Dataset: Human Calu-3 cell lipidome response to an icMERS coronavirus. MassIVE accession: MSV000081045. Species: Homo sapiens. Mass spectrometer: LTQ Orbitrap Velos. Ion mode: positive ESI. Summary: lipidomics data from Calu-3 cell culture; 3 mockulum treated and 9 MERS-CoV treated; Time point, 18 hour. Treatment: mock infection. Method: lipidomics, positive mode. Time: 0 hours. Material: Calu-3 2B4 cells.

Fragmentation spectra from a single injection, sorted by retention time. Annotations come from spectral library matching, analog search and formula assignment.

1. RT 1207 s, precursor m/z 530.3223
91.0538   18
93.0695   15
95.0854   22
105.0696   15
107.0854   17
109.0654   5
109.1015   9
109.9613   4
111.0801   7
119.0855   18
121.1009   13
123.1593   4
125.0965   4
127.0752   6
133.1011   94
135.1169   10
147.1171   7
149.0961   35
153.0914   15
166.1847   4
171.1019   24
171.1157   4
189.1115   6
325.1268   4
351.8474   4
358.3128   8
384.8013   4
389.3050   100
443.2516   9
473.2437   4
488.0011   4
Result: Fragments are those of a lysophosphatidylethanolamine. Mass fits LPE 22:4, C27H48NO7P, as [M+H]+.

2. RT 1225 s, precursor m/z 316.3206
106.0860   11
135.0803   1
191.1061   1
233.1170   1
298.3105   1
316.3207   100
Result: Ion formula C19H42NO2+; adduct and structure open.

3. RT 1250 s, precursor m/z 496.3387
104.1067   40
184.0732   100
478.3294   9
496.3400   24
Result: Fragments are those of a lysophosphatidylcholine. Mass fits LPC 16:0, C24H50NO7P, as [M+H]+. Branching and the place of the chain on the backbone are not determined.

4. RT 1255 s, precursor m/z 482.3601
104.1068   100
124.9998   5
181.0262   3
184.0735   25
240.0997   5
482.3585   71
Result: [M+H]+ of LPC O-16:0, C24H52NO6P; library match, given at the level the spectrum supports.

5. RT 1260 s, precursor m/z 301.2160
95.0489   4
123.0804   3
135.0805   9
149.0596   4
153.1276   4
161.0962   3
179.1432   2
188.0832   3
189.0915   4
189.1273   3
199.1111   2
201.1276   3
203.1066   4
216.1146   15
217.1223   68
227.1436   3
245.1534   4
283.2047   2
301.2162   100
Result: Ion formula C20H29O2+; adduct and structure open.

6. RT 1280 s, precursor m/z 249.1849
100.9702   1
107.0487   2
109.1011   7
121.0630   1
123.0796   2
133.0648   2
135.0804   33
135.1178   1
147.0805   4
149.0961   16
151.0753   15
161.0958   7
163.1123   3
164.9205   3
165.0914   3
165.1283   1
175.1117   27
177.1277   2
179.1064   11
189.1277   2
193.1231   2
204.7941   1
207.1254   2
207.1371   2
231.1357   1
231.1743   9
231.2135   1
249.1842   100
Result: Ion formula C16H25O2+; adduct and structure open.

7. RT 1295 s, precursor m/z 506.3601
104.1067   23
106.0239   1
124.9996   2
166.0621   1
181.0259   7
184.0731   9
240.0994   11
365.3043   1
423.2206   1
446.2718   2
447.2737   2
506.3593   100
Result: [M+H]+ of LPC O-18:2, C26H52NO6P.

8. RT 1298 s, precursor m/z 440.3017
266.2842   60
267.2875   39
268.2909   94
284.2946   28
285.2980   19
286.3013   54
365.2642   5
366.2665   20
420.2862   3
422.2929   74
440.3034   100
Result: No annotation.

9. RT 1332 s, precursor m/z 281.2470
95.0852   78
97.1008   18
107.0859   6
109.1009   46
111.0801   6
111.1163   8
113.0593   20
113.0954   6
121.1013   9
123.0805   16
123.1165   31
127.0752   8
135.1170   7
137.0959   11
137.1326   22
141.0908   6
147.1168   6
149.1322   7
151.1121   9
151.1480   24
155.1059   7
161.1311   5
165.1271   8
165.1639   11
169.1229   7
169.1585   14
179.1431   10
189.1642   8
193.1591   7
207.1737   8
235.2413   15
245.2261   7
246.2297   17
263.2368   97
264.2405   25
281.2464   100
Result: Ion formula C18H33O2+; adduct and structure open.

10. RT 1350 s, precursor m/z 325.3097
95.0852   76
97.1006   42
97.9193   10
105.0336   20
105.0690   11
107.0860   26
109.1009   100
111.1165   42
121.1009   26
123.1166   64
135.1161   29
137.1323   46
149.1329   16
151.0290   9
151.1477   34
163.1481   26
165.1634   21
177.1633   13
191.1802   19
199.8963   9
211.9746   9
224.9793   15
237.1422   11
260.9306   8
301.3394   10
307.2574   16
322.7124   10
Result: C21H41O2+; most likely C21H40O2 as [M+H]+. No structure assigned.

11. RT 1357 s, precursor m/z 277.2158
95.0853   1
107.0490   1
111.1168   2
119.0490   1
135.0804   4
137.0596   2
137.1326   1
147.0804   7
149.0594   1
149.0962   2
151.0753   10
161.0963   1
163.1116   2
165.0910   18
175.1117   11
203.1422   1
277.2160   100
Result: Ion formula C18H29O2+; adduct and structure open.

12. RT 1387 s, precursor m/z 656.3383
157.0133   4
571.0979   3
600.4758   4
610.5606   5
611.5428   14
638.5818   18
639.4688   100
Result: Unassigned.

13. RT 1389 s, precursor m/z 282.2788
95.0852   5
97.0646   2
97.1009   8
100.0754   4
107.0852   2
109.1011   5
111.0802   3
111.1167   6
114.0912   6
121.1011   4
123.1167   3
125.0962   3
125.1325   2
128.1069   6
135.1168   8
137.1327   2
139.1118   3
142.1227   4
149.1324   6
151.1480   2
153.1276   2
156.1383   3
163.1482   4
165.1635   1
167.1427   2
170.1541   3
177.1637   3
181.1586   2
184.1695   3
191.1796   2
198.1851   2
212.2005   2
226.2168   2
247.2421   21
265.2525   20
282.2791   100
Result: [M+H]+ of FA 18:1 amide, C18H35NO; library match, given at the level the spectrum supports.

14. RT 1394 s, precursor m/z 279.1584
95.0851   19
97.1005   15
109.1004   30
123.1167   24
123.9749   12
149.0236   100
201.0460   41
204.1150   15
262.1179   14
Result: C16H23O4+; most likely C16H22O4 as [M+H]+. No structure assigned.
Structure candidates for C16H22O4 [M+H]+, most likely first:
Dibutyl phthalate, CCCCOC(=O)c1ccccc1C(=O)OCCCC: 0.30
Diisobutyl phthalate, CC(C)COC(=O)c1ccccc1C(=O)OCC(C)C: 0.05
not listed: 0.65

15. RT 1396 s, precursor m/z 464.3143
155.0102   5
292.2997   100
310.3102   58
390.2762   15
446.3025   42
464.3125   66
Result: [M+H]+ of LPE O-18:2, C23H46NO6P.

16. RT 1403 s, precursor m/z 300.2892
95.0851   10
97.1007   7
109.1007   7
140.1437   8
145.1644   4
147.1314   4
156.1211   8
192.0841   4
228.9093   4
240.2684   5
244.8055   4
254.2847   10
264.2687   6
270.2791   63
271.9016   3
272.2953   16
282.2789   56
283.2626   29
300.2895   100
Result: C18H38NO2+; most likely C18H37NO2 as [M+H]+. No structure assigned.
Structure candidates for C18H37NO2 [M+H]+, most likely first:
Palmitoylethanolamide, CCCCCCCCCCCCCCCC(=O)NCCO: 0.30
not listed: 0.70

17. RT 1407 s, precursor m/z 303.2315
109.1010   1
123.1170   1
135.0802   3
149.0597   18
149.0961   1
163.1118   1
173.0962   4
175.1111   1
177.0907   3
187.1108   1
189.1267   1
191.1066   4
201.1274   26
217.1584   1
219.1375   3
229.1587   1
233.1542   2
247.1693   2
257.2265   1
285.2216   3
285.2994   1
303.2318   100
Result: Ion formula C20H31O2+; adduct and structure open.

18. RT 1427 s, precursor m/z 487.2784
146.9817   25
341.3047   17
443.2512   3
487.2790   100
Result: C23H45NaO7P+; most likely C23H45O7P as [M+Na]+. No structure assigned.
Structure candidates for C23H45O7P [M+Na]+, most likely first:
CCCCCCCCCCCCCCCCCC(=O)OCC(O)COP1(=O)OCCO1 (in silico): 0.19
not listed: 0.81
